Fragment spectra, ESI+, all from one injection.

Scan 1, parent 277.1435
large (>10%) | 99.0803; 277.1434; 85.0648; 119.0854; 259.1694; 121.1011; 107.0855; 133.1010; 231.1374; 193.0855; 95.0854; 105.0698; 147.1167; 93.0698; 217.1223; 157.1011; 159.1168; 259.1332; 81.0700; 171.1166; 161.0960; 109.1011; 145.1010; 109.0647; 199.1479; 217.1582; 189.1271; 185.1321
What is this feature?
Ion formula C16H21O4+; adduct and structure open. (p = 0.98). Retention 8.2 min.
Peaks:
- 277.1434 precursor
- 259.1332 C16H19O3+ (loss of H2O)
- 231.1374 C15H19O2+ (loss of CH2O2)
- 217.1223 C14H17O2+ (loss of C2H4O2)
- 199.1479 C15H19+ (loss of CH2O4)
- 193.0855 C11H13O3+ (loss of C5H8O)
- 189.1271 C13H17O+ (loss of C3H4O3)
- 185.1321 C14H17+ (loss of C2H4O4)
- 171.1166 C13H15+ (loss of C3H6O4)
- 161.0960 C11H13O+ (loss of C5H8O3)
- 159.1168 C12H15+ (loss of C4H6O4)
- 157.1011 C12H13+ (loss of C4H8O4)
- 147.1167 C11H15+ (loss of C5H6O4)
- 119.0854 C9H11+ (loss of C7H10O4)
- 109.1011 C8H13+ (loss of C8H8O4)
- 109.0647 C7H9O+ (loss of C9H12O3)
- 107.0855 C8H11+ (loss of C8H10O4)
- 105.0698 C8H9+ (loss of C8H12O4)
- 99.0803 C6H11O+ (loss of C10H10O3)
- 95.0854 C7H11+ (loss of C9H10O4)
- 93.0698 C7H9+ (loss of C9H12O4)
- 85.0648 C5H9O+ (loss of C11H12O3)
- 81.0700 C6H9+ (loss of C10H12O4)

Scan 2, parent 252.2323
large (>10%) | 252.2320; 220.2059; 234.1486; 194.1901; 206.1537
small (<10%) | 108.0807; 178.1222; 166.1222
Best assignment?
Ion formula C16H30NO+; adduct and structure open. (p = 0.99). Retention 8.2 min.
Peaks:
- 252.2320 precursor
- 220.2059 C15H26N+ (loss of CH4O)
- 194.1901 C13H24N+ (loss of C3H6O)

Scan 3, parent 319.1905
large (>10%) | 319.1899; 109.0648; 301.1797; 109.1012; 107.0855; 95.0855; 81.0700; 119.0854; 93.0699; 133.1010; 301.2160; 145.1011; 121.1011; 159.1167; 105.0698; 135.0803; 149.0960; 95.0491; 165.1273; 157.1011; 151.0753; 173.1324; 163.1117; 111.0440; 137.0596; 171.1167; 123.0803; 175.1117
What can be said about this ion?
Ion formula C19H27O4+; adduct and structure open. (p = 0.99). Retention 8.4 min.
Peaks:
- 319.1899 precursor
- 301.1797 C19H25O3+ (loss of H2O)
- 175.1117 C12H15O+ (loss of C7H12O3)
- 173.1324 C13H17+ (loss of C6H10O4)
- 171.1167 C13H15+ (loss of C6H12O4)
- 165.1273 C11H17O+ (loss of C8H10O3)
- 163.1117 C11H15O+ (loss of C8H12O3)
- 159.1167 C12H15+ (loss of C7H12O4)
- 157.1011 C12H13+ (loss of C7H14O4)
- 151.0753 C9H11O2+ (loss of C10H16O2)
- 149.0960 C10H13O+ (loss of C9H14O3)
- 137.0596 C8H9O2+ (loss of C11H18O2)
- 135.0803 C9H11O+ (loss of C10H16O3)
- 119.0854 C9H11+
- 111.0440 C6H7O2+
- 109.1012 C8H13+
- 109.0648 C7H9O+
- 107.0855 C8H11+
- 105.0698 C8H9+
- 95.0855 C7H11+
- 95.0491 C6H7O+
- 93.0699 C7H9+
- 81.0700 C6H9+

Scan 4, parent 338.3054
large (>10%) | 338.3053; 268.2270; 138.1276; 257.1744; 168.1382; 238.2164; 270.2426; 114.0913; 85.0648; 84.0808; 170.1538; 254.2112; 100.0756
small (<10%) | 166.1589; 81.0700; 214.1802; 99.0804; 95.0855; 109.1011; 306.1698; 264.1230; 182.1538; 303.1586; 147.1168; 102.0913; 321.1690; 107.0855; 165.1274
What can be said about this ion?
Ion formula C21H40NO2+; adduct and structure open. (p = 0.98). Retention 8.3 min.
Peaks:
- 338.3053 precursor
- 270.2426 C16H32NO2+ (loss of C5H8)
- 268.2270 C16H30NO2+ (loss of C5H10)
- 254.2112 C15H28NO2+ (loss of C6H12)
- 238.2164 C15H28NO+ (loss of C6H12O)
- 214.1802 C12H24NO2+ (loss of C9H16)
- 182.1538 C11H20NO+ (loss of C10H20O)
- 170.1538 C10H20NO+ (loss of C11H20O)
- 168.1382 C10H18NO+ (loss of C11H22O)
- 166.1589 C11H20N+ (loss of C10H20O2)
- 165.1274 C11H17O+ (loss of C10H23NO)
- 147.1168 C11H15+ (loss of C10H25NO2)
- 138.1276 C9H16N+
- 114.0913 C6H12NO+
- 109.1011 C8H13+
- 107.0855 C8H11+
- 102.0913 C5H12NO+
- 100.0756 C5H10NO+
- 99.0804 C6H11O+
- 95.0855 C7H11+
- 85.0648 C5H9O+
- 84.0808 C5H10N+
- 81.0700 C6H9+

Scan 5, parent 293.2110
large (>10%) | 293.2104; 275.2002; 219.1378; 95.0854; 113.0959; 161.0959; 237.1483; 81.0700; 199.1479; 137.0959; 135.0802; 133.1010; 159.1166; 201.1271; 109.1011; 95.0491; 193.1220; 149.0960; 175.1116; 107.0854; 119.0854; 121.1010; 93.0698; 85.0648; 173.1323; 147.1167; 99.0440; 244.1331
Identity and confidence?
Ion C18H29O3+, likely [M+H]+ of C18H28O3; structure open. (p = 0.79). Retention 8.3 min.
Peaks:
- 293.2104 precursor
- 275.2002 C18H27O2+ (loss of H2O)
- 237.1483 C14H21O3+ (loss of C4H8)
- 219.1378 C14H19O2+ (loss of C4H10O)
- 199.1479 C15H19+ (loss of C3H10O3)
- 193.1220 C12H17O2+ (loss of C6H12O)
- 175.1116 C12H15O+ (loss of C6H14O2)
- 173.1323 C13H17+ (loss of C5H12O3)
- 161.0959 C11H13O+ (loss of C7H16O2)
- 159.1166 C12H15+ (loss of C6H14O3)
- 149.0960 C10H13O+ (loss of C8H16O2)
- 147.1167 C11H15+ (loss of C7H14O3)
- 137.0959 C9H13O+ (loss of C9H16O2)
- 135.0802 C9H11O+ (loss of C9H18O2)
- 119.0854 C9H11+ (loss of C9H18O3)
- 113.0959 C7H13O+ (loss of C11H16O2)
- 109.1011 C8H13+ (loss of C10H16O3)
- 107.0854 C8H11+ (loss of C10H18O3)
- 99.0440 C5H7O2+ (loss of C13H22O)
- 95.0854 C7H11+ (loss of C11H18O3)
- 95.0491 C6H7O+ (loss of C12H22O2)
- 93.0698 C7H9+
- 85.0648 C5H9O+
- 81.0700 C6H9+
Chance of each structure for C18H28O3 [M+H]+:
- CC(=O)CCC1C(C)=CC(=O)C2C(C)(C)CC(O)CC12C (26%)
- 8-[3-oxo-2-[(E)-pent-2-enyl]cyclopenten-1-yl]octanoic acid, CCC=CCC1=C(CCCCCCCC(=O)O)CCC1=O (3%)
- not listed (71%)

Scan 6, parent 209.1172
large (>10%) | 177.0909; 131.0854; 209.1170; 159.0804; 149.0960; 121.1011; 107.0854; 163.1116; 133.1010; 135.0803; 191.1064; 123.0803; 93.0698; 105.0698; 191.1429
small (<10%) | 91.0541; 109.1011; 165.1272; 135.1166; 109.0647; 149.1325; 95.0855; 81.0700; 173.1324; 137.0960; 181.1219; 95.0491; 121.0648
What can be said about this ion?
Ion formula C12H17O3+; adduct and structure open. (p = 1.00). Retention 8.2 min.
Peaks:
- 209.1170 precursor
- 191.1064 C12H15O2+ (loss of H2O)
- 181.1219 C11H17O2+ (loss of CO)
- 177.0909 C11H13O2+ (loss of CH4O)
- 165.1272 C11H17O+ (loss of CO2)
- 163.1116 C11H15O+ (loss of CH2O2)
- 159.0804 C11H11O+ (loss of CH6O2)
- 149.0960 C10H13O+ (loss of C2H4O2)
- 137.0960 C9H13O+ (loss of C3H4O2)
- 135.1166 C10H15+ (loss of C2H2O3)
- 135.0803 C9H11O+ (loss of C3H6O2)
- 131.0854 C10H11+ (loss of C2H6O3)
- 121.0648 C8H9O+ (loss of C4H8O2)
- 109.1011 C8H13+ (loss of C4H4O3)
- 109.0647 C7H9O+ (loss of C5H8O2)
- 107.0854 C8H11+ (loss of C4H6O3)
- 105.0698 C8H9+ (loss of C4H8O3)
- 95.0855 C7H11+ (loss of C5H6O3)
- 95.0491 C6H7O+ (loss of C6H10O2)
- 93.0698 C7H9+ (loss of C5H8O3)
- 91.0541 C7H7+ (loss of C5H10O3)
- 81.0700 C6H9+ (loss of C6H8O3)

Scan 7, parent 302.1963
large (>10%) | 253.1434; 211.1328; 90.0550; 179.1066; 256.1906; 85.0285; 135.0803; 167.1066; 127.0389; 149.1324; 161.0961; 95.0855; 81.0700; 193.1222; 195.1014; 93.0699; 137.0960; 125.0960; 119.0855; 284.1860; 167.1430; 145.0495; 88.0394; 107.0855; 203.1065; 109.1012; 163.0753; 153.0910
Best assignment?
Ion formula C15H28NO5+; adduct and structure open. (p = 1.00). Retention 8.3 min.
Peaks:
- 284.1860 C15H26NO4+ (loss of H2O)
- 256.1906 C14H26NO3+ (loss of CH2O2)
- 253.1434 C14H21O4+ (loss of CH7NO)
- 211.1328 C12H19O3+ (loss of C3H9NO2)
- 203.1065 C13H15O2+ (loss of C2H13NO3)
- 193.1222 C12H17O2+ (loss of C3H11NO3)
- 167.1430 C11H19O+ (loss of C4H9NO4)
- 167.1066 C10H15O2+ (loss of C5H13NO3)
- 163.0753 C10H11O2+ (loss of C5H17NO3)
- 161.0961 C11H13O+ (loss of C4H15NO4)
- 153.0910 C9H13O2+ (loss of C6H15NO3)
- 149.1324 C11H17+ (loss of C4H11NO5)
- 145.0495 C6H9O4+ (loss of C9H19NO)
- 137.0960 C9H13O+ (loss of C6H15NO4)
- 135.0803 C9H11O+ (loss of C6H17NO4)
- 127.0389 C6H7O3+ (loss of C9H21NO2)
- 125.0960 C8H13O+ (loss of C7H15NO4)
- 119.0855 C9H11+ (loss of C6H17NO5)
- 109.1012 C8H13+ (loss of C7H15NO5)
- 107.0855 C8H11+ (loss of C7H17NO5)
- 95.0855 C7H11+
- 93.0699 C7H9+
- 85.0285 C4H5O2+
- 81.0700 C6H9+

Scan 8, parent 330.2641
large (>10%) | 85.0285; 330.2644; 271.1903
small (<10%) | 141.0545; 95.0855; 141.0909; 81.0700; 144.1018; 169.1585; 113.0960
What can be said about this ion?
acylcarnitine; CAR 11:0; C18H35NO4; [M+H]+. Retention 8.5 min.
Peaks:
- 330.2644 precursor
- 271.1903 C15H27O4+ (loss of C3H9N)
- 141.0909 C8H13O2+ (loss of C10H23NO2)
- 141.0545 C7H9O3+ (loss of C11H27NO)
- 95.0855 C7H11+
- 85.0285 C4H5O2+

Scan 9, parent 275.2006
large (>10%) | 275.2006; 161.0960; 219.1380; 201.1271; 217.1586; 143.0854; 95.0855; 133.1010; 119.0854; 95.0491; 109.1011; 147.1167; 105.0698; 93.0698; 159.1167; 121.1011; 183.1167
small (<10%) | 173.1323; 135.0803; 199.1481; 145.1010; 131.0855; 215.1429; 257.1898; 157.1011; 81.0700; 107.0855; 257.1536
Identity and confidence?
Ion formula C18H27O2+; adduct and structure open. (p = 1.00). Retention 8.3 min.
Peaks:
- 275.2006 precursor
- 257.1898 C18H25O+ (loss of H2O)
- 219.1380 C14H19O2+ (loss of C4H8)
- 217.1586 C15H21O+ (loss of C3H6O)
- 215.1429 C15H19O+ (loss of C3H8O)
- 201.1271 C14H17O+ (loss of C4H10O)
- 199.1481 C15H19+ (loss of C3H8O2)
- 173.1323 C13H17+ (loss of C5H10O2)
- 161.0960 C11H13O+ (loss of C7H14O)
- 159.1167 C12H15+ (loss of C6H12O2)
- 157.1011 C12H13+ (loss of C6H14O2)
- 147.1167 C11H15+ (loss of C7H12O2)
- 143.0854 C11H11+ (loss of C7H16O2)
- 135.0803 C9H11O+ (loss of C9H16O)
- 131.0855 C10H11+ (loss of C8H16O2)
- 119.0854 C9H11+ (loss of C9H16O2)
- 109.1011 C8H13+ (loss of C10H14O2)
- 107.0855 C8H11+ (loss of C10H16O2)
- 105.0698 C8H9+ (loss of C10H18O2)
- 95.0855 C7H11+ (loss of C11H16O2)
- 95.0491 C6H7O+ (loss of C12H20O)
- 93.0698 C7H9+ (loss of C11H18O2)
- 81.0700 C6H9+ (loss of C12H18O2)

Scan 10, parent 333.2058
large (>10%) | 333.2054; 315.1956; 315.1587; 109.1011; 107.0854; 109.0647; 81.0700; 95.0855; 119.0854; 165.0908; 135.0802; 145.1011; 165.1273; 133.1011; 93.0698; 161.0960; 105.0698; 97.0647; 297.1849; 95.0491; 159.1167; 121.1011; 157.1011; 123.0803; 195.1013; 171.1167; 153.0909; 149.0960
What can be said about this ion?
Ion formula C20H29O4+; adduct and structure open. (p = 1.00). Retention 8.2 min.
Peaks:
- 333.2054 precursor
- 315.1956 C20H27O3+ (loss of H2O)
- 297.1849 C20H25O2+ (loss of 2 H2O)
- 195.1013 C11H15O3+ (loss of C9H14O)
- 171.1167 C13H15+ (loss of C7H14O4)
- 165.1273 C11H17O+ (loss of C9H12O3)
- 165.0908 C10H13O2+ (loss of C10H16O2)
- 161.0960 C11H13O+ (loss of C9H16O3)
- 159.1167 C12H15+ (loss of C8H14O4)
- 157.1011 C12H13+ (loss of C8H16O4)
- 153.0909 C9H13O2+ (loss of C11H16O2)
- 149.0960 C10H13O+ (loss of C10H16O3)
- 135.0802 C9H11O+ (loss of C11H18O3)
- 119.0854 C9H11+
- 109.1011 C8H13+
- 109.0647 C7H9O+
- 107.0854 C8H11+
- 105.0698 C8H9+
- 97.0647 C6H9O+
- 95.0855 C7H11+
- 95.0491 C6H7O+
- 93.0698 C7H9+
- 81.0700 C6H9+

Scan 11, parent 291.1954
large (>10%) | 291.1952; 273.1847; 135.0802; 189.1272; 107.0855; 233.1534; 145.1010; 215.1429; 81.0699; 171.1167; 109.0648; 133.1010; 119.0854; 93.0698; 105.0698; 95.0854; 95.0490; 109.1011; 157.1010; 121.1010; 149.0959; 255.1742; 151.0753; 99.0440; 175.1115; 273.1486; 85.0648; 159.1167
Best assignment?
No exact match. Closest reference: Dihydroartemisinin, CC1CCC2C(C)C(O)OC3OC4(C)CCC1C32OO4 ([M+H-2H2O]+ 249.1485), shifted by +42.0470 (+C3H6). Ion formula C18H27O3+. The formula is firmer than the structure. Retention 8.3 min.
Peaks:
- 291.1952 precursor
- 273.1847 C18H25O2+ (loss of H2O)
- 255.1742 C18H23O+ (loss of 2 H2O)
- 233.1534 C15H21O2+ (loss of C3H6O)
- 215.1429 C15H19O+ (loss of C3H8O2)
- 189.1272 C13H17O+ (loss of C5H10O2)
- 175.1115 C12H15O+ (loss of C6H12O2)
- 171.1167 C13H15+ (loss of C5H12O3)
- 159.1167 C12H15+ (loss of C6H12O3)
- 157.1010 C12H13+ (loss of C6H14O3)
- 151.0753 C9H11O2+ (loss of C9H16O)
- 149.0959 C10H13O+ (loss of C8H14O2)
- 135.0802 C9H11O+ (loss of C9H16O2)
- 119.0854 C9H11+ (loss of C9H16O3)
- 109.1011 C8H13+ (loss of C10H14O3)
- 109.0648 C7H9O+ (loss of C11H18O2)
- 107.0855 C8H11+ (loss of C10H16O3)
- 105.0698 C8H9+ (loss of C10H18O3)
- 95.0854 C7H11+ (loss of C11H16O3)
- 95.0490 C6H7O+ (loss of C12H20O2)
- 93.0698 C7H9+ (loss of C11H18O3)
- 81.0699 C6H9+

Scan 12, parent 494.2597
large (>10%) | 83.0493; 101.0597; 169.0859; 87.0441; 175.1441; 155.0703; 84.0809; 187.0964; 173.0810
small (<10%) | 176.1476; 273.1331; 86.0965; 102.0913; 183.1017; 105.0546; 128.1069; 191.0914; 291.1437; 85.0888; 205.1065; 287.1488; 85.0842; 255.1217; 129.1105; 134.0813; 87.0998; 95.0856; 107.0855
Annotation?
Ion C22H40NO11+, likely [M+NH4]+ of C22H36O11; structure open. Class: Carboxylic acids and derivatives. (p = 0.97). Retention 8.4 min.
Peaks:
- 291.1437 C13H23O7+
- 273.1331 C13H21O6+
- 191.0914 C8H15O5+
- 187.0964 C9H15O4+
- 183.1017 C10H15O3+
- 173.0810 C8H13O4+
- 169.0859 C9H13O3+
- 155.0703 C8H11O3+
- 105.0546 C4H9O3+
- 101.0597 C5H9O2+
- 87.0441 C4H7O2+
- 83.0493 C5H7O+

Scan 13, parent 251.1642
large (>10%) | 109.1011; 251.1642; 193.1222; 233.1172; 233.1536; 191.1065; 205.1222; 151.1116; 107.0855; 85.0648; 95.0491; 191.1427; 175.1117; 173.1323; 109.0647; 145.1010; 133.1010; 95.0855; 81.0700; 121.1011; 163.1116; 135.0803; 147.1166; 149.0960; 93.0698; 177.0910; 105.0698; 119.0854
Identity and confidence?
Ion formula C15H23O3+; adduct and structure open. (p = 1.00). Retention 8.3 min.
Peaks:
- 251.1642 precursor
- 233.1536 C15H21O2+ (loss of H2O)
- 205.1222 C13H17O2+ (loss of C2H6O)
- 193.1222 C12H17O2+ (loss of C3H6O)
- 191.1427 C13H19O+ (loss of C2H4O2)
- 191.1065 C12H15O2+ (loss of C3H8O)
- 177.0910 C11H13O2+ (loss of C4H10O)
- 175.1117 C12H15O+ (loss of C3H8O2)
- 173.1323 C13H17+ (loss of C2H6O3)
- 163.1116 C11H15O+ (loss of C4H8O2)
- 151.1116 C10H15O+ (loss of C5H8O2)
- 149.0960 C10H13O+ (loss of C5H10O2)
- 147.1166 C11H15+ (loss of C4H8O3)
- 135.0803 C9H11O+ (loss of C6H12O2)
- 119.0854 C9H11+ (loss of C6H12O3)
- 109.1011 C8H13+ (loss of C7H10O3)
- 109.0647 C7H9O+ (loss of C8H14O2)
- 107.0855 C8H11+ (loss of C7H12O3)
- 105.0698 C8H9+ (loss of C7H14O3)
- 95.0855 C7H11+ (loss of C8H12O3)
- 95.0491 C6H7O+ (loss of C9H16O2)
- 93.0698 C7H9+ (loss of C8H14O3)
- 85.0648 C5H9O+ (loss of C10H14O2)
- 81.0700 C6H9+ (loss of C9H14O3)

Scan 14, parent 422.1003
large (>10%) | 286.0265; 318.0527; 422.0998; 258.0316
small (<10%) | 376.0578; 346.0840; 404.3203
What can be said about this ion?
C20H20ClNO7, seen as [M+H]+. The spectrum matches O-Des[2-aminoethyl]-O-carboxymethyl dehydroamlodipine, CCOC(=O)c1c(COCC(=O)O)nc(C)c(C(=O)OC)c1-c1ccccc1Cl (MSI level 2). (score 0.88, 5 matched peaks). Retention 8.5 min.
Peaks:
- 422.0998 precursor
- 376.0578 C18H15ClNO6+ (loss of C2H6O)
- 346.0840 C18H17ClNO4+ (loss of C2H4O3)
- 318.0527 C16H13ClNO4+ (loss of C4H8O3)
- 286.0265 C15H9ClNO3+ (loss of C5H12O4)

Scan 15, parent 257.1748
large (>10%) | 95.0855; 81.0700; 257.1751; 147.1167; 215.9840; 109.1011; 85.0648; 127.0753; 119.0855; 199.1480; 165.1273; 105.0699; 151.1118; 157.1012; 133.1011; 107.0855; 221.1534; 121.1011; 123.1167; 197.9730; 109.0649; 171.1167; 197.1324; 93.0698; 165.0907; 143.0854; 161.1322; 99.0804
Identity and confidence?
Ion formula C14H25O4+; adduct and structure open. (p = 1.00). Retention 8.4 min.
Peaks:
- 257.1751 precursor
- 221.1534 C14H21O2+ (loss of 2 H2O)
- 171.1167 C13H15+ (loss of CH10O4)
- 165.1273 C11H17O+ (loss of C3H8O3)
- 161.1322 C12H17+ (loss of C2H8O4)
- 157.1012 C12H13+ (loss of C2H12O4)
- 151.1118 C10H15O+ (loss of C4H10O3)
- 147.1167 C11H15+ (loss of C3H10O4)
- 143.0854 C11H11+ (loss of C3H14O4)
- 127.0753 C7H11O2+ (loss of C7H14O2)
- 123.1167 C9H15+ (loss of C5H10O4)
- 119.0855 C9H11+ (loss of C5H14O4)
- 109.1011 C8H13+ (loss of C6H12O4)
- 109.0649 C7H9O+ (loss of C7H16O3)
- 107.0855 C8H11+ (loss of C6H14O4)
- 105.0699 C8H9+ (loss of C6H16O4)
- 99.0804 C6H11O+ (loss of C8H14O3)
- 95.0855 C7H11+ (loss of C7H14O4)
- 93.0698 C7H9+ (loss of C7H16O4)
- 85.0648 C5H9O+ (loss of C9H16O3)
- 81.0700 C6H9+ (loss of C8H16O4)

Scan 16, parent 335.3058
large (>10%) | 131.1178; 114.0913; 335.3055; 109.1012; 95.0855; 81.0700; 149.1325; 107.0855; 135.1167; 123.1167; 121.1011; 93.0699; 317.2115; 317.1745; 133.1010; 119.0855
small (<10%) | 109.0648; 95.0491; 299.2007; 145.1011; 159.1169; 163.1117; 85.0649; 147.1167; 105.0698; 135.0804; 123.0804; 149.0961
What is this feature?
Ion C21H39N2O+, likely [M+H]+ of C21H38N2O; structure open. Class: Prenol lipids. (p = 0.98). Retention 8.5 min.
Peaks:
- 335.3055 precursor
- 163.1117 C11H15O+ (loss of C10H24N2)
- 159.1169 C12H15+ (loss of C9H24N2O)
- 149.1325 C11H17+ (loss of C10H22N2O)
- 149.0961 C10H13O+ (loss of C11H26N2)
- 147.1167 C11H15+ (loss of C10H24N2O)
- 135.1167 C10H15+
- 135.0804 C9H11O+
- 131.1178 C6H15N2O+
- 123.1167 C9H15+
- 119.0855 C9H11+
- 114.0913 C6H12NO+
- 109.1012 C8H13+
- 109.0648 C7H9O+
- 107.0855 C8H11+
- 105.0698 C8H9+
- 95.0855 C7H11+
- 95.0491 C6H7O+
- 93.0699 C7H9+
- 85.0649 C5H9O+
- 81.0700 C6H9+

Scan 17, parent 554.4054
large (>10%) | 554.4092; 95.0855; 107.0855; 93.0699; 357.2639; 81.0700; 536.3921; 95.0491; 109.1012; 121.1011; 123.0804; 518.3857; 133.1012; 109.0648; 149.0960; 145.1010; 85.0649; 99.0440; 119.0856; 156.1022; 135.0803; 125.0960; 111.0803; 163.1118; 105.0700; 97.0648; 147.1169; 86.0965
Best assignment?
Unassigned. Retention 8.5 min.

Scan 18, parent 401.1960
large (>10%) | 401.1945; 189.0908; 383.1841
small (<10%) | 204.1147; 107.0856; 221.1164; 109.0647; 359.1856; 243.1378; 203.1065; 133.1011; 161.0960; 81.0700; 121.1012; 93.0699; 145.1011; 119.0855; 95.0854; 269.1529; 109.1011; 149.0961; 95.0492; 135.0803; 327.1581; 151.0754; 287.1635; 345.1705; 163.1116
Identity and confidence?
Ion formula C23H29O6+; adduct and structure open. (p = 1.00). Retention 8.2 min.
Peaks:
- 401.1945 precursor
- 383.1841 C23H27O5+ (loss of H2O)
- 359.1856 C21H27O5+ (loss of C2H2O)
- 345.1705 C20H25O5+ (loss of C3H4O)
- 327.1581 C20H23O4+ (loss of C3H6O2)
- 287.1635 C18H23O3+ (loss of C5H6O3)
- 269.1529 C18H21O2+ (loss of C5H8O4)
- 243.1378 C16H19O2+ (loss of C7H10O4)
- 221.1164 C13H17O3+ (loss of C10H12O3)
- 204.1147 C13H16O2+•
- 203.1065 C13H15O2+ (loss of C10H14O4)
- 189.0908 C12H13O2+
- 163.1116 C11H15O+
- 161.0960 C11H13O+
- 151.0754 C9H11O2+
- 149.0961 C10H13O+
- 135.0803 C9H11O+
- 119.0855 C9H11+
- 109.1011 C8H13+
- 109.0647 C7H9O+
- 107.0856 C8H11+
- 95.0854 C7H11+
- 95.0492 C6H7O+
- 93.0699 C7H9+
- 81.0700 C6H9+

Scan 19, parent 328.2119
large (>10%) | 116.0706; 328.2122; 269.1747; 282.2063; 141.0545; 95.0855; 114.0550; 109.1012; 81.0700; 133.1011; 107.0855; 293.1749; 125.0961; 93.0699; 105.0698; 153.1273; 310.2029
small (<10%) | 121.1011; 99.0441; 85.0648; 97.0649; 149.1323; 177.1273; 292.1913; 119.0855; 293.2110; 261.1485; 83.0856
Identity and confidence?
Ion formula C17H30NO5+; adduct and structure open. (p = 0.98). Retention 8.5 min.
Peaks:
- 328.2122 precursor
- 293.1749 C17H25O4+ (loss of H2O + NH3)
- 292.1913 C17H26NO3+ (loss of 2 H2O)
- 282.2063 C16H28NO3+ (loss of CH2O2)
- 269.1747 C15H25O4+ (loss of C2H5NO)
- 261.1485 C16H21O3+ (loss of CH9NO2)
- 177.1273 C12H17O+ (loss of C5H13NO4)
- 153.1273 C10H17O+ (loss of C7H13NO4)
- 149.1323 C11H17+ (loss of C6H13NO5)
- 141.0545 C7H9O3+ (loss of C10H21NO2)
- 125.0961 C8H13O+
- 119.0855 C9H11+
- 116.0706 C5H10NO2+
- 114.0550 C5H8NO2+
- 109.1012 C8H13+
- 107.0855 C8H11+
- 105.0698 C8H9+
- 99.0441 C5H7O2+
- 97.0649 C6H9O+
- 95.0855 C7H11+
- 93.0699 C7H9+
- 85.0648 C5H9O+
- 83.0856 C6H11+
- 81.0700 C6H9+

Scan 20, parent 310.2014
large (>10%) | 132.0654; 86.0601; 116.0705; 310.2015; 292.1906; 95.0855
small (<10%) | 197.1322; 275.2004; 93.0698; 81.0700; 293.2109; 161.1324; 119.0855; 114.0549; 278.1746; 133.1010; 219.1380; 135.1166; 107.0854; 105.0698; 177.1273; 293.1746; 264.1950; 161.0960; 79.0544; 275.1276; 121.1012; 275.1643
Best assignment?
Ion formula C17H28NO4+; adduct and structure open. (p = 1.00). Retention 8.3 min.
Peaks:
- 310.2015 precursor
- 292.1906 C17H26NO3+ (loss of H2O)
- 278.1746 C16H24NO3+ (loss of CH4O)
- 197.1322 C15H17+ (loss of C2H11NO4)
- 161.1324 C12H17+ (loss of C5H11NO4)
- 132.0654 C5H10NO3+ (loss of C12H18O)
- 119.0855 C9H11+ (loss of C8H17NO4)
- 116.0705 C5H10NO2+ (loss of C12H18O2)
- 114.0549 C5H8NO2+ (loss of C12H20O2)
- 95.0855 C7H11+
- 93.0698 C7H9+
- 86.0601 C4H8NO+
- 81.0700 C6H9+

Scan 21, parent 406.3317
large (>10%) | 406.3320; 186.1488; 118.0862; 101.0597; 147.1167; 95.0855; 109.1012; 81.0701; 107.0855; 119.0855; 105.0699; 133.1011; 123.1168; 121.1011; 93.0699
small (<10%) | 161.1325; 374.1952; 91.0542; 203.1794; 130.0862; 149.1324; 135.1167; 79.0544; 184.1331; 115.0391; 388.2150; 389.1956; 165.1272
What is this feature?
Ion formula C25H44NO3+; adduct and structure open. (p = 0.99). Retention 8.5 min.
Peaks:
- 406.3320 precursor
- 203.1794 C15H23+
- 186.1488 C10H20NO2+
- 184.1331 C10H18NO2+
- 165.1272 C11H17O+
- 161.1325 C12H17+
- 149.1324 C11H17+
- 147.1167 C11H15+
- 135.1167 C10H15+
- 130.0862 C6H12NO2+
- 123.1168 C9H15+
- 119.0855 C9H11+
- 118.0862 C5H12NO2+
- 115.0391 C5H7O3+
- 109.1012 C8H13+
- 107.0855 C8H11+
- 105.0699 C8H9+
- 101.0597 C5H9O2+
- 95.0855 C7H11+
- 93.0699 C7H9+
- 91.0542 C7H7+
- 81.0701 C6H9+
- 79.0544 C6H7+

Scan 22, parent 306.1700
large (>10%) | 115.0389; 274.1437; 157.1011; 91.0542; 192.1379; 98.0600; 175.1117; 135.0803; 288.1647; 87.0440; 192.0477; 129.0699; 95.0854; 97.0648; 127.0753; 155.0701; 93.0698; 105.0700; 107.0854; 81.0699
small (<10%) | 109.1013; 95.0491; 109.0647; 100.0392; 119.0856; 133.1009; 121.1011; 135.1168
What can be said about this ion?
Unknown. Retention 8.2 min.

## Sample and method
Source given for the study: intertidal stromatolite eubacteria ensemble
Mass spectrometer: Q Exactive
This injection: site: S7; material: pool water (dissolved organic matter); setting: stromatolite barrage pool; extract: methanol (100%); method: C18 reverse phase, positive ESI, Q Exactive
Project: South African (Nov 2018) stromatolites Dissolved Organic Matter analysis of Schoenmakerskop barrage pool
